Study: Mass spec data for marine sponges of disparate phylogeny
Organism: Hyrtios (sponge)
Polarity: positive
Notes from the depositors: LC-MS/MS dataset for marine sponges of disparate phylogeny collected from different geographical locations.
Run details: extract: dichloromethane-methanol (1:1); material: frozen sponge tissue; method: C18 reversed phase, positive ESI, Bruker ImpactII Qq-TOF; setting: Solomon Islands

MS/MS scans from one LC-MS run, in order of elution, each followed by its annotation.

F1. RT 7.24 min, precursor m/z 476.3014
81.070 2 C6H9+
95.086 5 C7H11+
105.070 2 C8H9+
107.086 2 C8H11+
109.101 4 C8H13+
121.101 2 C9H13+
123.117 4 C9H15+
135.117 3 C10H15+
137.132 5 C10H17+
147.044 2 C9H7O2+
149.060 2 C9H9O2+
149.132 2 C11H17+
177.055 3 C10H9O3+
177.163 2 C13H21+
191.070 4 C11H11O3+
191.179 13
192.182 2
231.102 2 C14H15O3+
233.117 2 C14H17O3+
247.133 2 C15H19O3+
337.253 2 C24H33O+
365.248 3 C25H33O2+
383.258 21 C25H35O3+
384.261 6
440.280 4 C27H38NO4+
457.306 3
458.291 4 C27H40NO5+
476.301 100 precursor
Interpretation: Ion formula C27H42NO6+; adduct and structure open. Confidence 0.96.

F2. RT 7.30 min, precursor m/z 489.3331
81.070 2
95.086 4 C7H11+
105.070 3 C8H9+
107.085 2
109.101 4 C8H13+
121.101 4 C9H13+
123.116 3 C9H15+
135.116 4 C10H15+
137.132 3 C10H17+
149.133 3
191.179 13
196.060 7 C9H10NO4+
206.082 2
262.108 2
270.149 2
365.247 2
394.273 22 C26H36NO2+
395.277 6
422.269 3 C27H36NO3+
440.279 73 C27H38NO4+
441.283 19
442.289 4
454.295 6 C28H40NO4+
471.322 13 C28H43N2O4+
472.308 12
473.313 3
489.332 100 precursor
Interpretation: Ion formula C28H45N2O5+; adduct and structure open. Confidence 0.91.

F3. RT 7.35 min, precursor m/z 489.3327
95.085 5 C7H11+
105.070 3
109.101 4 C8H13+
121.101 3
123.117 3
135.117 3
137.132 4 C10H17+
149.132 3
160.075 3
177.163 3
191.179 13
196.060 4 C9H10NO4+
337.253 3
365.248 8 C25H33O2+
382.274 15 C25H36NO2+
383.276 4
394.274 26 C26H36NO2+
395.277 7
414.302 3
422.268 5 C27H36NO3+
440.280 87 C27H38NO4+
441.283 25
442.287 4
454.295 4 C28H40NO4+
457.306 3
471.323 11 C28H43N2O4+
472.311 6
489.332 100 precursor
Interpretation: Ion formula C28H45N2O5+; adduct and structure open. Confidence 0.91.

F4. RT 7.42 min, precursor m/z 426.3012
95.086 3 C7H11+
109.102 3 C8H13+
121.101 3 C9H13+
135.117 3 C10H15+
137.133 3
138.055 13 C7H8NO2+
149.133 4 C11H17+
152.071 5 C8H10NO2+
164.071 12 C9H10NO2+
166.087 16 C9H12NO2+
178.086 8 C10H12NO2+
190.086 3 C11H12NO2+
191.179 11
192.102 7 C11H14NO2+
204.101 4 C12H14NO2+
206.118 9 C12H16NO2+
220.097 25 C12H14NO3+
221.100 3
230.118 3 C14H16NO2+
270.148 8 C17H20NO2+
271.152 3
284.165 3 C18H22NO2+
408.290 12 C27H38NO2+
409.294 3
426.300 100 precursor
Interpretation: Ion formula C27H40NO3+; adduct and structure open. Confidence 0.99.

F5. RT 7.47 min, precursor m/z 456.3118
81.070 2 C6H9+
95.086 3
109.101 3 C8H13+
121.101 2 C9H13+
123.117 2 C9H15+
135.117 2 C10H15+
137.132 3 C10H17+
138.055 3 C7H8NO2+
149.133 3 C11H17+
166.050 19 C8H8NO3+
166.086 3 C9H12NO2+
168.066 4 C8H10NO3+
182.081 3 C9H12NO3+
191.179 5
194.081 6 C10H12NO3+
196.097 5 C10H14NO3+
208.097 3 C11H14NO3+
232.096 4 C13H14NO3+
234.112 2 C13H16NO3+
250.108 8 C13H16NO4+
258.112 2 C15H16NO3+
422.270 4 C27H36NO3+
430.294 4 C26H40NO4+
438.300 8 C28H40NO3+
440.282 2
454.296 4
454.329 3
456.311 100 precursor
Interpretation: Ion formula C28H42NO4+; adduct and structure open. Confidence 0.97.

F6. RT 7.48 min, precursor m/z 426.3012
95.086 5 C7H11+
107.086 3 C8H11+
109.101 4 C8H13+
121.101 3 C9H13+
135.116 3 C10H15+
137.132 5 C10H17+
138.055 11 C7H8NO2+
152.070 6 C8H10NO2+
164.071 12 C9H10NO2+
166.086 17 C9H12NO2+
178.085 8 C10H12NO2+
191.179 11
192.102 6 C11H14NO2+
202.087 3 C12H12NO2+
204.102 6 C12H14NO2+
206.118 11 C12H16NO2+
220.097 24 C12H14NO3+
221.100 4
230.117 3 C14H16NO2+
270.149 7 C17H20NO2+
284.164 4 C18H22NO2+
408.289 11 C27H38NO2+
426.300 100 precursor
Interpretation: Ion formula C27H40NO3+; adduct and structure open. Confidence 0.99.

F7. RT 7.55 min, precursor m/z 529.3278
81.070 1 C6H9+
95.086 3 C7H11+
107.085 1 C8H11+
108.081 1 C7H10N+
109.101 2 C8H13+
114.055 2 C5H8NO2+
121.101 1 C9H13+
123.117 2 C9H15+
128.071 1 C6H10NO2+
135.117 1 C10H15+
137.132 2 C10H17+
149.132 1 C11H17+
154.086 9 C8H12NO2+
161.060 1 C10H9O2+
168.102 2 C9H14NO2+
176.071 1 C10H10NO2+
191.179 4
222.076 1 C11H12NO4+
232.061 3 C12H10NO4+
292.227 2 C18H30NO2+
353.247 6 C24H33O2+
354.251 1
410.269 1 C26H36NO3+
456.275 9 C27H38NO5+
457.278 2
483.322 5 C29H43N2O4+
484.325 1
529.327 100 precursor
Interpretation: Ion C30H45N2O6+, likely [M+H]+ of C30H44N2O6; structure open. Confidence 0.93.

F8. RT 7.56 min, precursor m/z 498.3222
95.086 5 C7H11+
107.085 4 C8H11+
109.102 5 C8H13+
121.101 3 C9H13+
123.116 2 C9H15+
135.116 3 C10H15+
137.132 3 C10H17+
149.132 3 C11H17+
191.179 12
210.076 12 C10H12NO4+
224.092 5 C11H14NO4+
236.091 15 C12H14NO4+
238.107 17 C12H16NO4+
246.113 3 C14H16NO3+
250.107 7 C13H16NO4+
262.107 3 C14H16NO4+
264.123 5 C14H18NO4+
274.107 4 C15H16NO4+
276.124 5 C15H18NO4+
278.139 5 C15H20NO4+
292.118 16 C15H18NO5+
293.122 3
302.138 3 C17H20NO4+
342.171 6 C20H24NO4+
356.186 3 C21H26NO4+
480.310 7 C30H42NO4+
481.315 2
498.321 100 precursor
Interpretation: Ion formula probably C30H44NO5+. Confidence 0.67.

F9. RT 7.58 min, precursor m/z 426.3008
95.086 5 C7H11+
107.086 2 C8H11+
109.101 4 C8H13+
121.101 3 C9H13+
135.117 3 C10H15+
137.132 3 C10H17+
138.055 15 C7H8NO2+
149.132 3 C11H17+
152.071 6 C8H10NO2+
164.070 15 C9H10NO2+
166.086 18 C9H12NO2+
178.086 8 C10H12NO2+
190.086 3 C11H12NO2+
191.179 12
192.102 8 C11H14NO2+
202.086 3 C12H12NO2+
204.102 6 C12H14NO2+
206.117 9 C12H16NO2+
218.117 2 C13H16NO2+
220.097 28 C12H14NO3+
221.100 4
230.117 4 C14H16NO2+
244.133 2 C15H18NO2+
270.149 8 C17H20NO2+
284.164 4 C18H22NO2+
408.289 12 C27H38NO2+
409.293 3
426.300 100 precursor
Interpretation: Ion formula C27H40NO3+; adduct and structure open. Confidence 0.99.

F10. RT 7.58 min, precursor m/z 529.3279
95.086 3 C7H11+
108.081 1 C7H10N+
109.101 2 C8H13+
114.055 1 C5H8NO2+
121.101 1 C9H13+
123.117 1 C9H15+
135.117 1 C10H15+
137.132 2 C10H17+
149.132 1 C11H17+
154.086 7 C8H12NO2+
161.060 1 C10H9O2+
163.075 1 C10H11O2+
168.102 1 C9H14NO2+
176.071 1 C10H10NO2+
191.179 4
217.195 1 C16H25+
222.076 1 C11H12NO4+
232.061 3 C12H10NO4+
292.227 2 C18H30NO2+
353.247 6 C24H33O2+
354.251 1
410.268 1 C26H36NO3+
438.264 1 C27H36NO4+
456.274 10 C27H38NO5+
457.277 2
483.322 4 C29H43N2O4+
484.325 1
529.327 100 precursor
Interpretation: Ion C30H45N2O6+, likely [M+H]+ of C30H44N2O6; structure open. Confidence 0.93.

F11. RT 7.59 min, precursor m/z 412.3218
95.085 4 C7H11+
124.076 9 C7H10NO+
135.116 3 C10H15+
138.092 4 C8H12NO+
150.092 12 C9H12NO+
152.107 11 C9H14NO+
164.107 5 C10H14NO+
178.123 5 C11H16NO+
190.122 4 C12H16NO+
191.180 7
192.138 4 C12H18NO+
206.117 20 C12H16NO2+
207.122 3
256.170 5 C17H22NO+
394.310 8 C27H40NO+
412.321 100 precursor
Interpretation: Ion formula C27H42NO2+; adduct and structure open. Confidence 1.00.

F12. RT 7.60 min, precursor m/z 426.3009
95.086 8 C7H11+
107.086 4 C8H11+
109.101 5 C8H13+
121.101 4 C9H13+
135.117 5 C10H15+
137.132 4 C10H17+
138.055 24 C7H8NO2+
149.132 5 C11H17+
152.070 10 C8H10NO2+
164.071 23 C9H10NO2+
166.086 29 C9H12NO2+
178.086 12 C10H12NO2+
190.086 5 C11H12NO2+
191.179 21
192.102 12 C11H14NO2+
202.086 4 C12H12NO2+
204.102 10 C12H14NO2+
206.117 15 C12H16NO2+
218.118 4 C13H16NO2+
220.097 47 C12H14NO3+
221.100 6
230.117 7 C14H16NO2+
244.133 4 C15H18NO2+
270.149 13 C17H20NO2+
284.165 6 C18H22NO2+
408.290 22 C27H38NO2+
409.293 6
426.301 100 precursor
Interpretation: Ion formula C27H40NO3+; adduct and structure open. Confidence 0.99.

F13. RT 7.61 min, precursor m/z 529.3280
81.070 1 C6H9+
95.086 3 C7H11+
107.086 1 C8H11+
109.101 2 C8H13+
114.055 2 C5H8NO2+
121.101 1 C9H13+
123.117 1 C9H15+
128.071 1 C6H10NO2+
135.117 1 C10H15+
137.132 2 C10H17+
149.133 1 C11H17+
154.086 7 C8H12NO2+
161.060 1 C10H9O2+
163.148 1 C12H19+
168.102 1 C9H14NO2+
176.070 1 C10H10NO2+
191.179 4
222.076 1 C11H12NO4+
232.061 3 C12H10NO4+
292.227 2 C18H30NO2+
353.248 6 C24H33O2+
354.251 1
438.264 1 C27H36NO4+
456.275 10 C27H38NO5+
457.278 2
483.322 4 C29H43N2O4+
484.326 1
529.327 100 precursor
Interpretation: Ion C30H45N2O6+, likely [M+H]+ of C30H44N2O6; structure open. Confidence 0.93.

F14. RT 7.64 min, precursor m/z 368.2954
80.050 4 C5H6N+
94.065 5 C6H8N+
95.086 4 C7H11+
106.065 7 C7H8N+
107.086 2 C8H11+
108.081 9 C7H10N+
109.101 4 C8H13+
120.081 6 C8H10N+
121.101 3 C9H13+
132.081 3 C9H10N+
134.096 6 C9H12N+
135.117 3 C10H15+
137.132 2 C10H17+
146.096 5 C10H12N+
148.112 7 C10H14N+
149.133 3 C11H17+
158.096 2 C11H12N+
162.091 21 C10H12NO+
163.094 3
172.113 3 C12H14N+
186.128 3 C13H16N+
191.180 13
198.127 2 C14H16N+
212.144 10 C15H18N+
226.159 5 C16H20N+
350.285 22 C25H36N+
351.288 5
368.295 100 precursor
Interpretation: Ion C25H38NO+, likely [M+H]+ of C25H37NO; structure open. Confidence 0.85.
Chance of each structure for C25H37NO [M+H]+: 13% CC1(C)CCCC2(C)C1CCC1(C)C3CCc4c[nH]cc4C3(C)C(=O)CC21 (in silico) | 87% something else

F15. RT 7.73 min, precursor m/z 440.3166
95.086 4 C7H11+
109.101 4 C8H13+
121.101 2 C9H13+
135.116 2 C10H15+
137.132 3 C10H17+
149.132 2 C11H17+
152.034 2 C7H6NO3+
152.070 10 C8H10NO2+
166.086 5 C9H12NO2+
178.086 12 C10H12NO2+
180.102 15 C10H14NO2+
191.179 9
192.101 7 C11H14NO2+
204.101 3 C12H14NO2+
206.117 6 C12H16NO2+
216.102 2 C13H14NO2+
218.118 4 C13H16NO2+
220.133 6 C13H18NO2+
234.112 24 C13H16NO3+
235.116 3
244.133 3 C15H18NO2+
284.165 5 C18H22NO2+
396.289 2 C26H38NO2+
397.321 7
422.305 6 C28H40NO2+
423.308 3
438.300 8
440.316 100 precursor
Interpretation: Ion formula C28H42NO3+; adduct and structure open. Confidence 0.99.

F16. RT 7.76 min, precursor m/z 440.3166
95.086 4 C7H11+
107.085 2 C8H11+
109.102 3 C8H13+
121.101 2 C9H13+
135.117 3 C10H15+
137.133 2 C10H17+
149.133 2 C11H17+
152.033 2 C7H6NO3+
152.071 11 C8H10NO2+
166.086 5 C9H12NO2+
178.086 13 C10H12NO2+
180.102 14 C10H14NO2+
191.180 9
192.102 7 C11H14NO2+
204.101 4 C12H14NO2+
206.118 6 C12H16NO2+
218.118 4 C13H16NO2+
220.133 6 C13H18NO2+
234.113 21 C13H16NO3+
235.117 3
244.134 3 C15H18NO2+
284.165 5 C18H22NO2+
298.181 3 C19H24NO2+
397.321 3
422.305 7 C28H40NO2+
423.308 3
438.300 11
440.316 100 precursor
Interpretation: Ion formula C28H42NO3+; adduct and structure open. Confidence 0.99.

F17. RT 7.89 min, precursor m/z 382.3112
94.065 7 C6H8N+
95.085 3 C7H11+
108.080 3 C7H10N+
109.102 2
120.081 11 C8H10N+
122.096 14 C8H12N+
134.096 5 C9H12N+
135.117 3 C10H15+
137.133 2 C10H17+
146.096 3 C10H12N+
148.113 6
149.132 2 C11H17+
160.112 4 C11H14N+
162.128 5 C11H16N+
176.107 22 C11H14NO+
177.111 2
186.128 3
191.179 7
226.159 4 C16H20N+
240.175 3 C17H22N+
364.300 10 C26H38N+
382.310 100 precursor
Interpretation: Ion formula C26H40NO+; adduct and structure open. Class: Prenol lipids. Confidence 0.98.

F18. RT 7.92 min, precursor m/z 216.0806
95.060 1
96.068 2
97.076 2
108.067 1
109.076 63 C6H9N2+
110.080 4
114.025 3
123.080 2
124.087 4 C6H10N3+
127.032 37 C5H7N2S+
128.038 2
129.028 1
129.048 4 C5H9N2S+
139.033 9 C6H7N2S+
140.040 8 C6H8N2S+•
141.047 2
142.056 14
143.063 2
155.064 13 C7H11N2S+
170.075 2
171.059 4 C7H11N2OS+
172.090 2
199.053 8 C8H11N2O2S+
216.080 100 precursor
Interpretation: Ion C8H14N3O2S+, likely [M+H]+ of C8H13N3O2S; structure open. Class: Carboxylic acids and derivatives. Confidence 0.92.
Chance of each structure for C8H13N3O2S [M+H]+: 9% CSc1ncn(C)c1CC(N)C(=O)O (in silico) | 8% CSc1ncc(CC(N)C(=O)O)n1C | 83% something else

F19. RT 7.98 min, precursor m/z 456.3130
95.085 3 C7H11+
109.101 3 C8H13+
121.101 2 C9H13+
135.117 2 C10H15+
137.132 3 C10H17+
138.055 5 C7H8NO2+
149.132 2 C11H17+
152.070 3 C8H10NO2+
164.070 3 C9H10NO2+
166.049 29 C8H8NO3+
166.086 6 C9H12NO2+
167.053 2
178.086 2 C10H12NO2+
191.179 6
192.102 2 C11H14NO2+
204.101 3 C12H14NO2+
208.096 2 C11H14NO3+
220.097 3 C12H14NO3+
232.096 7 C13H14NO3+
249.123 4
382.310 3 C26H40NO+
394.310 2 C27H40NO+
408.289 3 C27H38NO2+
410.304 4 C27H40NO2+
420.289 4 C28H38NO2+
438.300 9 C28H40NO3+
439.303 3
456.311 100 precursor
Interpretation: Ion formula C28H42NO4+; adduct and structure open. Confidence 0.96.

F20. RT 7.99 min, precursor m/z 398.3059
95.085 3 C7H11+
107.086 2 C8H11+
108.044 32 C6H6NO+
109.101 3 C8H13+
119.085 3 C9H11+
121.101 3 C9H13+
133.100 3 C10H13+
137.132 2 C10H17+
150.092 4 C9H12NO+
174.091 4 C11H12NO+
191.180 3
380.296 4 C26H38NO+
396.324 3
398.305 100 precursor
Interpretation: Ion formula C26H40NO2+; adduct and structure open. Confidence 1.00.

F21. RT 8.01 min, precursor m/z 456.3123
95.086 3 C7H11+
109.101 2 C8H13+
121.101 2 C9H13+
123.117 2 C9H15+
135.117 2 C10H15+
137.133 2 C10H17+
138.055 4 C7H8NO2+
149.132 2 C11H17+
152.071 2 C8H10NO2+
164.071 2 C9H10NO2+
166.050 30 C8H8NO3+
166.086 4 C9H12NO2+
167.053 3
191.179 4
192.102 2 C11H14NO2+
194.081 2 C10H12NO3+
204.101 2 C12H14NO2+
208.097 2 C11H14NO3+
220.097 2 C12H14NO3+
232.097 6 C13H14NO3+
234.112 2 C13H16NO3+
249.123 2
408.290 2 C27H38NO2+
410.305 4 C27H40NO2+
420.290 3 C28H38NO2+
438.300 7 C28H40NO3+
439.304 2
456.312 100 precursor
Interpretation: Ion formula C28H42NO4+; adduct and structure open. Confidence 0.96.

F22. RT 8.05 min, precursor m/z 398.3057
108.044 34 C6H6NO+
108.081 3 C7H10N+
109.048 3
121.101 3 C9H13+
150.091 5 C9H12NO+
174.091 5 C11H12NO+
190.123 3 C12H16NO+
191.179 5
380.294 3 C26H38NO+
396.326 7
398.306 100 precursor
Interpretation: Ion formula C26H40NO2+; adduct and structure open. Confidence 1.00.
